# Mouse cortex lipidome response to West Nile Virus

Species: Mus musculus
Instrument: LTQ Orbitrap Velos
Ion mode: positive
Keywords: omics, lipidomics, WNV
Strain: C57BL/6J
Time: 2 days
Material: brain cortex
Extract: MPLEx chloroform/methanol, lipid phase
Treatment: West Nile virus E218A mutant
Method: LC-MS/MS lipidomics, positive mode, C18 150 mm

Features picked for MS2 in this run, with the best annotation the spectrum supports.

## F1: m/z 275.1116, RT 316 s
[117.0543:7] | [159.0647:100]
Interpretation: Tentative composition C12H19O7+.
Candidates for C12H18O7 [M+H]+, with the chance of each: 0.25 2,3-diacetyloxypropyl 4-oxopentanoate, CC(=O)CCC(=O)OCC(COC(C)=O)OC(C)=O; 0.09 CC(=O)CCC(=O)OC(COC(C)=O)COC(C)=O (in silico); 0.66 other
Fragment ions: 159.0647 C7H11O4+; 117.0543 C5H9O3+

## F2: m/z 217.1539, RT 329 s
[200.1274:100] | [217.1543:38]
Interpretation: C10H21N2O3+ fits the precursor and fragments; [M+H]+ of C10H20N2O3. Structure not assigned.
Fragment ions: 217.1543 C10H21N2O3+ (precursor); 200.1274 C10H18NO3+ loss of NH3

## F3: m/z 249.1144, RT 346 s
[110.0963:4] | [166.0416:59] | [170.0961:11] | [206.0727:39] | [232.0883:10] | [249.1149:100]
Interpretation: Composition C14H18ClN2+; not identified further.
Fragment ions: 249.1149 C14H18ClN2+ (precursor); 232.0883 C14H15ClN+ loss of NH3; 206.0727 C12H13ClN+ loss of C2H5N; 170.0961 C12H12N+ loss of C2H6ClN; 166.0416 C9H9ClN+ loss of C5H9N; 110.0963 C7H12N+

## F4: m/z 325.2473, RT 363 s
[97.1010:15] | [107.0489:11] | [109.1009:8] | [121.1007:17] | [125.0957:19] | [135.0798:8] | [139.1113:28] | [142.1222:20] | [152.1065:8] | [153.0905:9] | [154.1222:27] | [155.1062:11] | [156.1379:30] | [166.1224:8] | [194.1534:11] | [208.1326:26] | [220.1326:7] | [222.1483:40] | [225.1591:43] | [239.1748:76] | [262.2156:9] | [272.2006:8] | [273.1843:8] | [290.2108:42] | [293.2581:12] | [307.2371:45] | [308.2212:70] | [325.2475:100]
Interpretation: Composition C18H33N2O3+; not identified further.
Fragment ions: 325.2475 C18H33N2O3+ (precursor); 308.2212 C18H30NO3+ loss of NH3; 307.2371 C18H31N2O2+ loss of H2O; 290.2108 C18H28NO2+ loss of H2O + NH3; 272.2006 C18H26NO+ loss of 2 H2O + NH3; 262.2156 C17H28NO+ loss of CH5NO2; 239.1748 C13H23N2O2+ loss of C5H10O; 225.1591 C12H21N2O2+; 222.1483 C13H20NO2+; 208.1326 C12H18NO2+; 194.1534 C12H20NO+; 166.1224 C10H16NO+; 156.1379 C9H18NO+; 155.1062 C9H15O2+; 154.1222 C9H16NO+; 153.0905 C9H13O2+; 152.1065 C9H14NO+; 142.1222 C8H16NO+; 139.1113 C9H15O+; 135.0798 C9H11O+; 125.0957 C8H13O+; 121.1007 C9H13+; 109.1009 C8H13+; 107.0489 C7H7O+; 97.1010 C7H13+

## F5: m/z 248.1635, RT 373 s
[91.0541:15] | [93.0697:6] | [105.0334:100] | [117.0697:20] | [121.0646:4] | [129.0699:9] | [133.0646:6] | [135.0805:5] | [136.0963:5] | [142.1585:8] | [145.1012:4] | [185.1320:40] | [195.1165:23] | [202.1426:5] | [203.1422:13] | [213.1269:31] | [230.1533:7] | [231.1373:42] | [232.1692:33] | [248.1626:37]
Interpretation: Composition C15H22NO2+; not identified further.
Fragment ions: 248.1626 C15H22NO2+ (precursor); 231.1373 C15H19O2+ loss of NH3; 230.1533 C15H20NO+ loss of H2O; 213.1269 C15H17O+ loss of H2O + NH3; 203.1422 C14H19O+ loss of CH3NO; 195.1165 C15H15+ loss of 2 H2O + NH3; 185.1320 C14H17+ loss of CH5NO2; 145.1012 C11H13+; 135.0805 C9H11O+; 133.0646 C9H9O+; 129.0699 C10H9+; 121.0646 C8H9O+; 117.0697 C9H9+; 105.0334 C7H5O+; 93.0697 C7H9+; 91.0541 C7H7+

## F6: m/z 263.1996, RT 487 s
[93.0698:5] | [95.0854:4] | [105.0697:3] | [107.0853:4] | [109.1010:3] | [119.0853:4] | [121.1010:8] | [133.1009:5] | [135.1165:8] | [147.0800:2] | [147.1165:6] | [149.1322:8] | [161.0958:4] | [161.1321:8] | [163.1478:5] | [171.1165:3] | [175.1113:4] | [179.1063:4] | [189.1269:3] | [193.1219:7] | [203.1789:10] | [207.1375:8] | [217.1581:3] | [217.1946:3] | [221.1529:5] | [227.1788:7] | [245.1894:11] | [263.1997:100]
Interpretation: Composition C17H27O2+; not identified further.
Fragment ions: 263.1997 C17H27O2+ (precursor); 245.1894 C17H25O+ loss of H2O; 227.1788 C17H23+ loss of 2 H2O; 221.1529 C14H21O2+ loss of C3H6; 217.1946 C16H25+ loss of CH2O2; 217.1581 C15H21O+ loss of C2H6O; 207.1375 C13H19O2+ loss of C4H8; 203.1789 C15H23+ loss of C2H4O2; 193.1219 C12H17O2+ loss of C5H10; 189.1269 C13H17O+ loss of C4H10O; 179.1063 C11H15O2+ loss of C6H12; 175.1113 C12H15O+ loss of C5H12O; 163.1478 C12H19+; 161.1321 C12H17+; 161.0958 C11H13O+; 149.1322 C11H17+; 147.1165 C11H15+; 147.0800 C10H11O+; 135.1165 C10H15+; 133.1009 C10H13+; 121.1010 C9H13+; 119.0853 C9H11+; 109.1010 C8H13+; 107.0853 C8H11+; 105.0697 C8H9+; 95.0854 C7H11+; 93.0698 C7H9+

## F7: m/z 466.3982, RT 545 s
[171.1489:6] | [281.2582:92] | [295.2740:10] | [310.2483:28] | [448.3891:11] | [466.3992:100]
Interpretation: Tentative composition C27H52N3O3+.
Fragment ions: 466.3992 C27H52N3O3+ (precursor); 448.3891 C27H50N3O2+ loss of H2O; 310.2483 C17H32N3O2+; 295.2740 C18H35N2O+; 281.2582 C17H33N2O+; 171.1489 C9H19N2O+

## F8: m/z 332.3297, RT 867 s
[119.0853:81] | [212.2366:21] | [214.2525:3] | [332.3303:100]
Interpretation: Composition C23H42N+; not identified further. Class: Benzene and substituted derivatives.
Fragment ions: 332.3303 C23H42N+ (precursor); 214.2525 C14H32N+; 212.2366 C14H30N+; 119.0853 C9H11+

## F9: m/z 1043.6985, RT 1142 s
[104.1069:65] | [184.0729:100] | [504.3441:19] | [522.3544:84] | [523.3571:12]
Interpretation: Composition C52H105N2O14P2+; not identified further. Class: Glycerophospholipids.
Fragment ions: 184.0729 C5H15NO4P+; 104.1069 C5H14NO+

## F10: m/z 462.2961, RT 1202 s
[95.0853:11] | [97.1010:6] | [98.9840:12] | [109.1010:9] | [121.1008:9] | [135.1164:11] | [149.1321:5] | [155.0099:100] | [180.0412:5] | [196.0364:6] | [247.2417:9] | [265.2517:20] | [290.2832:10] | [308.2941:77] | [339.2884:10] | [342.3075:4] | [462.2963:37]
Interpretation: Formula C23H44NO6P ([M+H]+), rings plus double bonds: 3. No structure assigned.
Fragment ions: 462.2963 C23H45NO6P+ (precursor); 339.2884 C21H39O3+; 308.2941 C20H38NO+; 290.2832 C20H36N+; 265.2517 C18H33O+; 247.2417 C18H31+; 196.0364 C5H11NO5P+; 180.0412 C5H11NO4P+; 155.0099 C3H8O5P+; 149.1321 C11H17+; 135.1164 C10H15+; 121.1008 C9H13+; 109.1010 C8H13+; 98.9840 H4O4P+; 97.1010 C7H13+; 95.0853 C7H11+

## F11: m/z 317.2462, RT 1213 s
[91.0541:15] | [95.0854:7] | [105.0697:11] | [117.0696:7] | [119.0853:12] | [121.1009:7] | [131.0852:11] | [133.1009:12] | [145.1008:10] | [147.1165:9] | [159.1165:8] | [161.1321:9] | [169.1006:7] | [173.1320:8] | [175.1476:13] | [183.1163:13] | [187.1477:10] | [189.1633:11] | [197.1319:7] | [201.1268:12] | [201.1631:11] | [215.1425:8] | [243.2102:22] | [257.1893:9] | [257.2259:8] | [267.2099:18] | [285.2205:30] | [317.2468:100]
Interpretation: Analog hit: FA 20:4;O | [M+H-H2O]+ | delta +14.0157 | +CH2. That gives C21H33O2+. Most simply one more CH2 (methylated form or homolog), position undetermined. The link is tentative.
Fragment ions: 317.2468 C21H33O2+ (precursor); 285.2205 C20H29O+ loss of CH4O; 267.2099 C20H27+ loss of CH6O2; 257.2259 C19H29+ loss of C2H4O2; 257.1893 C18H25O+ loss of C3H8O; 243.2102 C18H27+ loss of C3H6O2; 215.1425 C15H19O+; 201.1631 C15H21+; 201.1268 C14H17O+; 189.1633 C14H21+; 187.1477 C14H19+; 175.1476 C13H19+; 173.1320 C13H17+; 169.1006 C13H13+; 161.1321 C12H17+; 159.1165 C12H15+; 147.1165 C11H15+; 145.1008 C11H13+; 133.1009 C10H13+; 131.0852 C10H11+; 121.1009 C9H13+; 119.0853 C9H11+; 117.0696 C9H9+; 105.0697 C8H9+; 95.0854 C7H11+; 91.0541 C7H7+

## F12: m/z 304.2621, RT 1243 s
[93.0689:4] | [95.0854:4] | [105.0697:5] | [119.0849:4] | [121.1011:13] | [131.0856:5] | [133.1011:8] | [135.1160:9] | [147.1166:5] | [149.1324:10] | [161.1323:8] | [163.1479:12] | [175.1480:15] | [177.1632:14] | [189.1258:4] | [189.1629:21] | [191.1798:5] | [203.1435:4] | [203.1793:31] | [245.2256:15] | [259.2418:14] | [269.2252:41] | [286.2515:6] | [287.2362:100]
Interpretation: Composition C20H34NO+; not identified further. Class: Fatty Acyls.
Fragment ions: 287.2362 C20H31O+ loss of NH3; 286.2515 C20H32N+ loss of H2O; 269.2252 C20H29+ loss of H2O + NH3; 259.2418 C19H31+ loss of CH3NO; 245.2256 C18H29+ loss of C2H5NO; 203.1793 C15H23+; 203.1435 C14H19O+; 191.1798 C14H23+; 189.1629 C14H21+; 177.1632 C13H21+; 175.1480 C13H19+; 163.1479 C12H19+; 161.1323 C12H17+; 149.1324 C11H17+; 147.1166 C11H15+; 135.1160 C10H15+; 133.1011 C10H13+; 131.0856 C10H11+; 121.1011 C9H13+; 119.0849 C9H11+; 105.0697 C8H9+; 95.0854 C7H11+; 93.0689 C7H9+

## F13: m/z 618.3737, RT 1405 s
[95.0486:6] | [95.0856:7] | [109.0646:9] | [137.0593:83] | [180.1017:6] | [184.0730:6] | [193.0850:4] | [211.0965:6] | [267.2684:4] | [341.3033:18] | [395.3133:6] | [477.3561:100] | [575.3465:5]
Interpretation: Composition C31H57NO9P+; not identified further. Class: Glycerophospholipids.
Fragment ions: 477.3561 C29H49O5+; 395.3133 C24H43O4+; 341.3033 C21H41O3+; 267.2684 C18H35O+; 211.0965 C11H15O4+; 193.0850 C11H13O3+; 184.0730 C5H15NO4P+; 180.1017 C10H14NO2+; 137.0593 C8H9O2+; 109.0646 C7H9O+; 95.0856 C7H11+; 95.0486 C6H7O+

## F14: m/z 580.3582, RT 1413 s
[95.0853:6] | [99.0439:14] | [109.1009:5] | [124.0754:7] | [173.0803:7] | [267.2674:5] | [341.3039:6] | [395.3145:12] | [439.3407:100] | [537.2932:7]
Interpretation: Composition C28H55NO9P+; not identified further. Class: Glycerophospholipids.
Fragment ions: 439.3407 C26H47O5+; 395.3145 C24H43O4+; 341.3039 C21H41O3+; 267.2674 C18H35O+; 173.0803 C8H13O4+; 124.0754 C7H10NO+; 109.1009 C8H13+; 99.0439 C5H7O2+; 95.0853 C7H11+

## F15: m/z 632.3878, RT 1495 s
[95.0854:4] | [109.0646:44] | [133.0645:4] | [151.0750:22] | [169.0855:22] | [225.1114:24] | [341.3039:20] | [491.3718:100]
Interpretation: Composition C32H59NO9P+; not identified further. Class: Glycerophospholipids.
Fragment ions: 491.3718 C30H51O5+; 341.3039 C21H41O3+; 225.1114 C12H17O4+; 169.0855 C9H13O3+; 151.0750 C9H11O2+; 133.0645 C9H9O+; 109.0646 C7H9O+; 95.0854 C7H11+

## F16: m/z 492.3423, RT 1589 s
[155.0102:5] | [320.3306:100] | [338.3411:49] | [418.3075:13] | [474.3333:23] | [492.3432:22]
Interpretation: [M+H]+ of LPE O-20:2, C25H50NO6P.
Fragment ions: 492.3432 C25H51NO6P+ (precursor); 474.3333 C25H49NO5P+ loss of H2O; 418.3075 C22H45NO4P+ loss of C3H6O2; 338.3411 C22H44NO+; 320.3306 C22H42N+; 155.0102 C3H8O5P+

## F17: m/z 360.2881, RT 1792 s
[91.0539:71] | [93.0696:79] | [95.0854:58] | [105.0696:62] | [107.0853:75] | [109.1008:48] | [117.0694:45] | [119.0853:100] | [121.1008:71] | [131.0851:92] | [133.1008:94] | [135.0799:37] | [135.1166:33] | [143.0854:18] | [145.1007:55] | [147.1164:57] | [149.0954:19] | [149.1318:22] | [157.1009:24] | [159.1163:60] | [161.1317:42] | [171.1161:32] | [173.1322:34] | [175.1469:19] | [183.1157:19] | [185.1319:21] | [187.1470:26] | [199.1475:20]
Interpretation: Composition C23H38NO2+; not identified further.
Fragment ions: 199.1475 C15H19+; 187.1470 C14H19+; 185.1319 C14H17+; 183.1157 C14H15+; 175.1469 C13H19+; 173.1322 C13H17+; 171.1161 C13H15+; 161.1317 C12H17+; 159.1163 C12H15+; 157.1009 C12H13+; 149.1318 C11H17+; 149.0954 C10H13O+; 147.1164 C11H15+; 145.1007 C11H13+; 143.0854 C11H11+; 135.1166 C10H15+; 135.0799 C9H11O+; 133.1008 C10H13+; 131.0851 C10H11+; 121.1008 C9H13+; 119.0853 C9H11+; 117.0694 C9H9+; 109.1008 C8H13+; 107.0853 C8H11+; 105.0696 C8H9+; 95.0854 C7H11+; 93.0696 C7H9+; 91.0539 C7H7+

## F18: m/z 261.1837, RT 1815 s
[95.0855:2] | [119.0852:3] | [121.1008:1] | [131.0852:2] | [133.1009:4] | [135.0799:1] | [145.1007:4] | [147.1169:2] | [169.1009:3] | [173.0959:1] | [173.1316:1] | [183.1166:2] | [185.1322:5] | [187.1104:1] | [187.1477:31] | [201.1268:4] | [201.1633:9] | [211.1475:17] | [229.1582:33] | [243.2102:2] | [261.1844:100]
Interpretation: Composition C17H25O2+; not identified further.
Fragment ions: 261.1844 C17H25O2+ (precursor); 229.1582 C16H21O+ loss of CH4O; 211.1475 C16H19+ loss of CH6O2; 201.1633 C15H21+ loss of C2H4O2; 201.1268 C14H17O+ loss of C3H8O; 187.1477 C14H19+ loss of C3H6O2; 187.1104 C13H15O+ loss of C4H10O; 185.1322 C14H17+ loss of C3H8O2; 183.1166 C14H15+ loss of C3H10O2; 173.1316 C13H17+ loss of C4H8O2; 173.0959 C12H13O+ loss of C5H12O; 147.1169 C11H15+; 145.1007 C11H13+; 135.0799 C9H11O+; 133.1009 C10H13+; 131.0852 C10H11+; 121.1008 C9H13+; 119.0852 C9H11+; 95.0855 C7H11+

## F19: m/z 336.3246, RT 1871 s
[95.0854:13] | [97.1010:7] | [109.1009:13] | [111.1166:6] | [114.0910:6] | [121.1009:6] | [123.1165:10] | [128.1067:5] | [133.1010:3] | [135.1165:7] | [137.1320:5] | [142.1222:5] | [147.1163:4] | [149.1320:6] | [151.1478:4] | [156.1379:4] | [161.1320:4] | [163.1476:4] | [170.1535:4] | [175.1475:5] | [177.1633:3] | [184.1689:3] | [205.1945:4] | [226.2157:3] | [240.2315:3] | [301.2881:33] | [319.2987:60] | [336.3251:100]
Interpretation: Composition C22H42NO+; not identified further.
Fragment ions: 336.3251 C22H42NO+ (precursor); 319.2987 C22H39O+ loss of NH3; 301.2881 C22H37+ loss of H2O + NH3; 240.2315 C15H30NO+ loss of C7H12; 226.2157 C14H28NO+; 205.1945 C15H25+; 184.1689 C11H22NO+; 177.1633 C13H21+; 175.1475 C13H19+; 170.1535 C10H20NO+; 163.1476 C12H19+; 161.1320 C12H17+; 156.1379 C9H18NO+; 151.1478 C11H19+; 149.1320 C11H17+; 147.1163 C11H15+; 142.1222 C8H16NO+; 137.1320 C10H17+; 135.1165 C10H15+; 133.1010 C10H13+; 128.1067 C7H14NO+; 123.1165 C9H15+; 121.1009 C9H13+; 114.0910 C6H12NO+; 111.1166 C8H15+; 109.1009 C8H13+; 97.1010 C7H13+; 95.0854 C7H11+

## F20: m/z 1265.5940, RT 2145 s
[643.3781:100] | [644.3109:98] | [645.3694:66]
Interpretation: No confident match or formula.
